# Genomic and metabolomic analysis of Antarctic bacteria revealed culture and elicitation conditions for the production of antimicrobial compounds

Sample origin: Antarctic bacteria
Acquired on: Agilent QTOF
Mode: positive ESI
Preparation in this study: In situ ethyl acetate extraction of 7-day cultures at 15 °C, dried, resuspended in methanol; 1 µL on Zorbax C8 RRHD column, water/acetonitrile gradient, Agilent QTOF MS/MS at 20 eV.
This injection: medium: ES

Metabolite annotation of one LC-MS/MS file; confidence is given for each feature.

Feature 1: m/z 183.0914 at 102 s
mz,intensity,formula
51.022,999,C4H3+
52.030,241,
53.037,286,
63.023,880,C5H3+
65.040,283,
75.022,240,
77.039,526,C6H5+
80.049,248,C5H6N+
87.025,280,
88.030,216,
89.039,370,C7H5+
101.037,556,C8H5+
102.043,260,
113.036,391,
114.038,239,
115.052,261,
126.045,251,
127.053,500,C10H7+
128.060,288,
137.035,204,
139.052,974,
140.047,386,
Call: C12H11N2+; most likely C12H10N2 as [M+H]+. No structure assigned.
Ranked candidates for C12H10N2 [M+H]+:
- 5,10-dihydrophenazine, c1ccc2c(c1)Nc1ccccc1N2 (0.07)
- 9H-carbazol-3-amine, Nc1ccc2[nH]c3ccccc3c2c1 (0.05)
- not listed (0.88)

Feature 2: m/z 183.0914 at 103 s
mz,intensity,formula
50.012,262,
53.038,210,C4H5+
54.038,184,
63.021,386,C5H3+
64.025,137,
65.038,131,C5H5+
76.027,138,
77.037,999,C6H5+
80.049,197,C5H6N+
87.021,156,
89.037,253,C7H5+
90.045,160,
100.028,96,
101.040,178,
113.040,303,C9H5+
115.038,127,
115.051,108,
128.049,120,C9H6N+
138.042,88,
139.054,215,C11H7+
140.052,150,
164.044,136,
Call: C12H11N2+; most likely C12H10N2 as [M+H]+. No structure assigned.

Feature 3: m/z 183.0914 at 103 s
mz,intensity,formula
51.024,999,C4H3+
62.965,198,
63.022,446,C5H3+
74.013,282,
75.021,697,
77.040,910,
78.031,280,
79.039,246,
87.021,236,
88.029,588,
89.037,574,C7H5+
100.017,262,
101.037,302,C8H5+
102.045,216,
113.035,290,
126.047,227,
127.054,198,C10H7+
128.048,272,C9H6N+
138.037,202,
139.055,211,C11H7+
140.050,377,C10H6N+
165.051,215,
Call: C12H11N2+; most likely C12H10N2 as [M+H]+. No structure assigned.
Ranked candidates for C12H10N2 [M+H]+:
- 5,10-dihydrophenazine, c1ccc2c(c1)Nc1ccccc1N2 (0.07)
- 9H-carbazol-3-amine, Nc1ccc2[nH]c3ccccc3c2c1 (0.05)
- not listed (0.88)
